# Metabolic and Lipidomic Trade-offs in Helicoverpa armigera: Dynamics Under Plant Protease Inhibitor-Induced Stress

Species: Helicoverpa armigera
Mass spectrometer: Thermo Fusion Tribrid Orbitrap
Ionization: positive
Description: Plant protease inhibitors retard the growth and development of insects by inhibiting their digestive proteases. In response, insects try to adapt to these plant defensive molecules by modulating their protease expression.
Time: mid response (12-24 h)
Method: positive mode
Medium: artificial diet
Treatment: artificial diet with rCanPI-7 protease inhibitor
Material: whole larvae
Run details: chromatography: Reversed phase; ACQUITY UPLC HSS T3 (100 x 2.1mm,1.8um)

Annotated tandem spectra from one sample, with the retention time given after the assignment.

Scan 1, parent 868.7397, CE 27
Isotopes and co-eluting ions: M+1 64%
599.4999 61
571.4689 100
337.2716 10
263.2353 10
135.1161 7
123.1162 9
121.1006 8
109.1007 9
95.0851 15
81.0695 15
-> Tentative composition C55H98NO6+. tR 14.1 min.
Peaks:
599.4999 = C39H67O4+
571.4689 = C37H63O4+
337.2716 = C21H37O3+
263.2353 = C18H31O+
135.1161 = C10H15+
123.1162 = C9H15+
121.1006 = C9H13+
109.1007 = C8H13+
95.0851 = C7H11+
81.0695 = C6H9+

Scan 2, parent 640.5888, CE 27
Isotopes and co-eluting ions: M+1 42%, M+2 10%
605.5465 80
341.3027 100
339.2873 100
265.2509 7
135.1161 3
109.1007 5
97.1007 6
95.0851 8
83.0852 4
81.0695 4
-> Likely formula C39H74O5 ([M+NH4]+, ion C39H78NO5+). Confidence 1.00. tR 13.0 min.
Peaks:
605.5465 = C39H73O4+ loss of H2O + NH3
341.3027 = C21H41O3+
339.2873 = C21H39O3+
265.2509 = C18H33O+
109.1007 = C8H13+
97.1007 = C7H13+
95.0851 = C7H11+
81.0695 = C6H9+

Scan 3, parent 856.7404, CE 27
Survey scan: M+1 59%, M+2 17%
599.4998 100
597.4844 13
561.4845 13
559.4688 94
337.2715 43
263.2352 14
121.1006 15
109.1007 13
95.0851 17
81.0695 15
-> Likely formula C54H94O6 ([M+NH4]+, ion C54H98NO6+). Confidence 0.98. tR 14.2 min.
Peaks:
599.4998 = C39H67O4+
597.4844 = C39H65O4+
561.4845 = C36H65O4+
559.4688 = C36H63O4+
337.2715 = C21H37O3+
263.2352 = C18H31O+
121.1006 = C9H13+
109.1007 = C8H13+
95.0851 = C7H11+
81.0695 = C6H9+

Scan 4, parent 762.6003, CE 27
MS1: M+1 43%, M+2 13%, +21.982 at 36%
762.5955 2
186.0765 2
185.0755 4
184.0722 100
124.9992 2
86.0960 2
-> Likely formula C42H84NO8P ([M+H]+, ion C42H85NO8P+). Confidence 1.00. tR 12.9 min.
Peaks:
762.5955 = C42H85NO8P+ precursor
184.0722 = C5H15NO4P+

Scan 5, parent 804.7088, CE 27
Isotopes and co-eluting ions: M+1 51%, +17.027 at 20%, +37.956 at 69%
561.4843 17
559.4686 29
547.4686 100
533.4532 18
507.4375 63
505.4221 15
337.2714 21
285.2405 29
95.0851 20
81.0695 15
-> Likely formula C50H90O6 ([M+NH4]+, ion C50H94NO6+). Likely class: Glycerolipids. Confidence 0.99. tR 14.2 min.
Peaks:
561.4843 = C36H65O4+
559.4686 = C36H63O4+
547.4686 = C35H63O4+
533.4532 = C34H61O4+
507.4375 = C32H59O4+
505.4221 = C32H57O4+
337.2714 = C21H37O3+
285.2405 = C17H33O3+
95.0851 = C7H11+
81.0695 = C6H9+

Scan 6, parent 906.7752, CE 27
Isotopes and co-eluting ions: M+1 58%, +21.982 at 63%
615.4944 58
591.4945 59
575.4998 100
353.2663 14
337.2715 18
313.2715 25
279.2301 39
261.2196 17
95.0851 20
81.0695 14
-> Tentative composition C55H104NO8+. tR 13.0 min.
Peaks:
591.4945 = C37H67O5+
575.4998 = C37H67O4+
353.2663 = C21H37O4+
337.2715 = C21H37O3+
313.2715 = C19H37O3+
279.2301 = C18H31O2+
261.2196 = C18H29O+
95.0851 = C7H11+
81.0695 = C6H9+

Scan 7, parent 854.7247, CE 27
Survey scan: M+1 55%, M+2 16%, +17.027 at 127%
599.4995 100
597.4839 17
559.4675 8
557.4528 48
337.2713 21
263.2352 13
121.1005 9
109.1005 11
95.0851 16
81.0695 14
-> Tentative composition C54H96NO6+. tR 14.1 min.
Peaks:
599.4995 = C39H67O4+
597.4839 = C39H65O4+
559.4675 = C36H63O4+
557.4528 = C36H61O4+
337.2713 = C21H37O3+
263.2352 = C18H31O+
121.1005 = C9H13+
109.1005 = C8H13+
95.0851 = C7H11+
81.0695 = C6H9+

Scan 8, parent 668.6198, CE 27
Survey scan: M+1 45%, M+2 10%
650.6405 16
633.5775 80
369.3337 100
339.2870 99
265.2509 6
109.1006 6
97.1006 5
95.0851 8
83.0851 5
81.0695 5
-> Likely formula C41H78O5 ([M+NH4]+, ion C41H82NO5+). Confidence 0.96. tR 13.5 min.
Peaks:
633.5775 = C41H77O4+ loss of H2O + NH3
369.3337 = C23H45O3+
339.2870 = C21H39O3+
265.2509 = C18H33O+
109.1006 = C8H13+
97.1006 = C7H13+
95.0851 = C7H11+
83.0851 = C6H11+
81.0695 = C6H9+

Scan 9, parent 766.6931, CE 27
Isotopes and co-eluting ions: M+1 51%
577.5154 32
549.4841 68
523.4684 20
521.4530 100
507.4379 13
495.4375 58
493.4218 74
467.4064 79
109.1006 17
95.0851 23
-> Likely formula C47H88O6 ([M+NH4]+, ion C47H92NO6+). Confidence 0.99. tR 14.2 min.
Peaks:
577.5154 = C37H69O4+
549.4841 = C35H65O4+
523.4684 = C33H63O4+
521.4530 = C33H61O4+
507.4379 = C32H59O4+
495.4375 = C31H59O4+
493.4218 = C31H57O4+
467.4064 = C29H55O4+
109.1006 = C8H13+
95.0851 = C7H11+

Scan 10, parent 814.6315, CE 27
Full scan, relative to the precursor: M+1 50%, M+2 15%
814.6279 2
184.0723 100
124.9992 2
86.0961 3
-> Likely formula C46H88NO8P ([M+H]+, ion C46H89NO8P+). Likely class: Glycerophospholipids. Confidence 1.00. tR 13.0 min.
Peaks:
814.6279 = C46H89NO8P+ precursor
184.0723 = C5H15NO4P+

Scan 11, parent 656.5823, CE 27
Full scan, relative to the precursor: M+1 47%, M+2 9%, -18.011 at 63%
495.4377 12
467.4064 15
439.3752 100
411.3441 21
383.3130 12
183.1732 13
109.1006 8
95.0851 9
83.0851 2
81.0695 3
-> Likely formula C39H74O6 ([M+NH4]+, ion C39H78NO6+). Confidence 1.00. tR 13.1 min.
Peaks:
495.4377 = C31H59O4+
467.4064 = C29H55O4+
439.3752 = C27H51O4+
411.3441 = C25H47O4+
383.3130 = C23H43O4+
183.1732 = C12H23O+
109.1006 = C8H13+
95.0851 = C7H11+

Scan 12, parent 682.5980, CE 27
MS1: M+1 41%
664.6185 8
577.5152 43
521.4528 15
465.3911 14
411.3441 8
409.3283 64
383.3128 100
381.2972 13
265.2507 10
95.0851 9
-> Likely formula C41H76O6 ([M+NH4]+, ion C41H80NO6+). Likely class: Glycerolipids. Confidence 0.96. tR 13.3 min.
Peaks:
577.5152 = C37H69O4+
521.4528 = C33H61O4+
465.3911 = C29H53O4+
411.3441 = C25H47O4+
409.3283 = C25H45O4+
383.3128 = C23H43O4+
381.2972 = C23H41O4+
265.2507 = C18H33O+
95.0851 = C7H11+

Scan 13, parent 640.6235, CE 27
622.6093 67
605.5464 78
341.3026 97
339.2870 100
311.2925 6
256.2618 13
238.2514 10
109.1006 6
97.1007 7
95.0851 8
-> Ion formula C40H82NO4+; adduct and structure open. Confidence 0.97. tR 13.2 min.
Peaks:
622.6093 = C40H80NO3+ loss of H2O
341.3026 = C21H41O3+
339.2870 = C21H39O3+
311.2925 = C20H39O2+
256.2618 = C16H34NO+
238.2514 = C16H32N+
109.1006 = C8H13+
97.1007 = C7H13+
95.0851 = C7H11+

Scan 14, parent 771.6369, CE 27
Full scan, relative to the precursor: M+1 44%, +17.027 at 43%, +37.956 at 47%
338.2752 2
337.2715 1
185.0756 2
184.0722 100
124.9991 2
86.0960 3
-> Lipid SM 39:2;O2 (C44H87N2O6P, [M+H]+); chains and positions are not fixed. Confidence 0.96. tR 12.9 min.
Peaks:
184.0722 = C5H15NO4P+

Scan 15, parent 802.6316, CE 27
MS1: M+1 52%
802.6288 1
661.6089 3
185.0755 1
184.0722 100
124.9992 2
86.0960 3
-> Lipid PC 37:1 (C45H88NO8P, [M+H]+); chains and positions are not fixed. Confidence 1.00. tR 13.2 min.
Peaks:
802.6288 = C45H89NO8P+ precursor
184.0722 = C5H15NO4P+

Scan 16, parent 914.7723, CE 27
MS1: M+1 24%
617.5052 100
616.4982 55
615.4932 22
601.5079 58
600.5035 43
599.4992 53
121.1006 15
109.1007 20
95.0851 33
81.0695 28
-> Ion formula C57H104NO7+; adduct and structure open. Likely class: Glycerolipids. Confidence 0.98. tR 13.5 min.
Peaks:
617.5052 = C39H69O5+
615.4932 = C39H67O5+
599.4992 = C39H67O4+
121.1006 = C9H13+
109.1007 = C8H13+
95.0851 = C7H11+
81.0695 = C6H9+

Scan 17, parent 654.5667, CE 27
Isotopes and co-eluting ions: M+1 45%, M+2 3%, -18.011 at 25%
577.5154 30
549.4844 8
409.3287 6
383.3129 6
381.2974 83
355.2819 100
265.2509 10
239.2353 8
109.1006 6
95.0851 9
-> Likely formula C39H72O6 ([M+NH4]+, ion C39H76NO6+). Confidence 0.96. tR 12.8 min.
Peaks:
577.5154 = C37H69O4+ loss of C2H7NO2
549.4844 = C35H65O4+
409.3287 = C25H45O4+
383.3129 = C23H43O4+
381.2974 = C23H41O4+
355.2819 = C21H39O4+
265.2509 = C18H33O+
239.2353 = C16H31O+
109.1006 = C8H13+
95.0851 = C7H11+

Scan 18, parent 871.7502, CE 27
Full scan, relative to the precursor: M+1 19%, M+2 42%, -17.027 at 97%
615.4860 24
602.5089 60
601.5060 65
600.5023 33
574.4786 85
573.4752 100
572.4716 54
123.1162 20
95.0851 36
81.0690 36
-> Ion formula C54H99N2O6+; adduct and structure open. This ion alone may not settle the call. Confidence 0.95. tR 14.1 min.
Peaks:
602.5089 = C38H68NO4+
601.5060 = C34H69N2O6+
574.4786 = C36H64NO4+
573.4752 = C32H65N2O6+
123.1162 = C9H15+
95.0851 = C7H11+
81.0690 = C6H9+

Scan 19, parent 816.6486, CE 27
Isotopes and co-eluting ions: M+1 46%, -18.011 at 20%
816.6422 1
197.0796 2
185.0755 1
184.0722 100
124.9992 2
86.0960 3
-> Likely formula C46H90NO8P ([M+H]+, ion C46H91NO8P+). Likely class: Glycerophospholipids. Confidence 1.00. tR 13.6 min.
Peaks:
816.6422 = C46H91NO8P+ precursor
184.0722 = C5H15NO4P+

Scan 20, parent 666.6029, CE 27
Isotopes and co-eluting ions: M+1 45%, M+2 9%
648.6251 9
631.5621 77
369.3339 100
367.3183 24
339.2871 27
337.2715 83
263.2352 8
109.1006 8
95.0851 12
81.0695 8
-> Likely formula C41H76O5 ([M+NH4]+, ion C41H80NO5+). Confidence 1.00. tR 13.1 min.
Peaks:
631.5621 = C41H75O4+ loss of H2O + NH3
369.3339 = C23H45O3+
367.3183 = C23H43O3+
339.2871 = C21H39O3+
337.2715 = C21H37O3+
263.2352 = C18H31O+
109.1006 = C8H13+
95.0851 = C7H11+
81.0695 = C6H9+

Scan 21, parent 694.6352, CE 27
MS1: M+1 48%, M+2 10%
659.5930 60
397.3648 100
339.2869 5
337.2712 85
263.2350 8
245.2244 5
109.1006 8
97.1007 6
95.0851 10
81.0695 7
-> Tentative composition C43H84NO5+. tR 13.5 min.
Peaks:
659.5930 = C43H79O4+ loss of H2O + NH3
397.3648 = C25H49O3+
339.2869 = C21H39O3+
337.2712 = C21H37O3+
263.2350 = C18H31O+
245.2244 = C18H29+
109.1006 = C8H13+
97.1007 = C7H13+
95.0851 = C7H11+
81.0695 = C6H9+

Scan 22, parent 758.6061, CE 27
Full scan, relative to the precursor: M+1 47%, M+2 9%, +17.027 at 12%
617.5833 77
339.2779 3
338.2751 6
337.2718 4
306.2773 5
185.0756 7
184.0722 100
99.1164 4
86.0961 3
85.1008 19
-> Ion formula C43H85NO7P+; adduct and structure open. Confidence 0.99. tR 12.7 min.
Peaks:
617.5833 = C41H77O3+
337.2718 = C21H37O3+
306.2773 = C20H36NO+
184.0722 = C5H15NO4P+
85.1008 = C6H13+

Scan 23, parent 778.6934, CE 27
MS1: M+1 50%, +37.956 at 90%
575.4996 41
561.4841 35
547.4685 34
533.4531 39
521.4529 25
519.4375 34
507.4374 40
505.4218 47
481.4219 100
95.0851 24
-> Tentative composition C48H92NO6+. tR 14.1 min.
Peaks:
575.4996 = C37H67O4+
561.4841 = C36H65O4+
547.4685 = C35H63O4+
533.4531 = C34H61O4+
521.4529 = C33H61O4+
519.4375 = C33H59O4+
507.4374 = C32H59O4+
505.4218 = C32H57O4+
481.4219 = C30H57O4+
95.0851 = C7H11+

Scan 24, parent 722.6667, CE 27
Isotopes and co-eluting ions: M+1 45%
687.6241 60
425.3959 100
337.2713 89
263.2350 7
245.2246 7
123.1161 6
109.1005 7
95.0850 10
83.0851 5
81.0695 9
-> Likely formula C45H84O5 ([M+NH4]+, ion C45H88NO5+). Likely class: Glycerolipids. Confidence 1.00. tR 13.9 min.
Peaks:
687.6241 = C45H83O4+ loss of H2O + NH3
425.3959 = C27H53O3+
337.2713 = C21H37O3+
263.2350 = C18H31O+
245.2246 = C18H29+
123.1161 = C9H15+
109.1005 = C8H13+
95.0850 = C7H11+
83.0851 = C6H11+
81.0695 = C6H9+

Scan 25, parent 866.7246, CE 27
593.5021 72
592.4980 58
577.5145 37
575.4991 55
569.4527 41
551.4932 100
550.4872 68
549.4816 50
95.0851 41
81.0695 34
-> Ion formula C55H96NO6+; adduct and structure open. Confidence 0.97. tR 13.9 min.
Peaks:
577.5145 = C37H69O4+
575.4991 = C37H67O4+
569.4527 = C37H61O4+
549.4816 = C35H65O4+
95.0851 = C7H11+
81.0695 = C6H9+

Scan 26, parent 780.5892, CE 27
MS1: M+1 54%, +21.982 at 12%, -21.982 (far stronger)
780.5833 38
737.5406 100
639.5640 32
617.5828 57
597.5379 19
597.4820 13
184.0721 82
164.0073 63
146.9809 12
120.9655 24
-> Ion formula C43H84NNaO7P+; adduct and structure open. This ion alone may not settle the call. Confidence 0.97. tR 12.7 min.
Peaks:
780.5833 = C43H84NNaO7P+ precursor
737.5406 = C41H79NaO7P+ loss of C2H5N
639.5640 = C41H76NaO3+
164.0073 = C2H8NNaO4P+
146.9809 = C2H5NaO4P+

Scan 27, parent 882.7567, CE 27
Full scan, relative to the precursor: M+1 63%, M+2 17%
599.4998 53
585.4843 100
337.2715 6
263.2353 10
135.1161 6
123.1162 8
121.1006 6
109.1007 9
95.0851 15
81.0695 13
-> Likely formula C56H96O6 ([M+NH4]+, ion C56H100NO6+). Confidence 0.99. tR 14.2 min.
Peaks:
599.4998 = C39H67O4+
585.4843 = C38H65O4+
337.2715 = C21H37O3+
263.2353 = C18H31O+
135.1161 = C10H15+
123.1162 = C9H15+
121.1006 = C9H13+
109.1007 = C8H13+
95.0851 = C7H11+
81.0695 = C6H9+

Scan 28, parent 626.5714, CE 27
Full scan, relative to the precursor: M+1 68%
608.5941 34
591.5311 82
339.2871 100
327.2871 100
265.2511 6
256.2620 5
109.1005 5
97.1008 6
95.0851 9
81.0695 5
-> Likely formula C38H72O5 ([M+NH4]+, ion C38H76NO5+). Likely class: Glycerolipids. Confidence 0.97. tR 12.8 min.
Peaks:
591.5311 = C38H71O4+ loss of H2O + NH3
339.2871 = C21H39O3+
327.2871 = C20H39O3+
265.2511 = C18H33O+
256.2620 = C16H34NO+
109.1005 = C8H13+
97.1008 = C7H13+
95.0851 = C7H11+
81.0695 = C6H9+

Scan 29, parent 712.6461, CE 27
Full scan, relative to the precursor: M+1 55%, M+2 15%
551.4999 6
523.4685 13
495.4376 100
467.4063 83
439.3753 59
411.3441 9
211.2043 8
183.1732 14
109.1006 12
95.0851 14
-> Likely formula C43H82O6 ([M+NH4]+, ion C43H86NO6+). Likely class: Glycerolipids. Confidence 1.00. tR 13.9 min.
Peaks:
551.4999 = C35H67O4+
523.4685 = C33H63O4+
495.4376 = C31H59O4+
467.4063 = C29H55O4+
439.3753 = C27H51O4+
411.3441 = C25H47O4+
211.2043 = C14H27O+
183.1732 = C12H23O+
109.1006 = C8H13+
95.0851 = C7H11+

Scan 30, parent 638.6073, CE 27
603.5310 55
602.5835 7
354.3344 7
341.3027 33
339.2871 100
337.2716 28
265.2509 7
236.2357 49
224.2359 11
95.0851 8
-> Ion formula C40H80NO4+; adduct and structure open. Confidence 0.98. tR 13.0 min.
Peaks:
602.5835 = C40H76NO2+ loss of 2 H2O
354.3344 = C22H44NO2+
341.3027 = C21H41O3+
339.2871 = C21H39O3+
337.2716 = C21H37O3+
265.2509 = C18H33O+
236.2357 = C16H30N+
224.2359 = C15H30N+
95.0851 = C7H11+
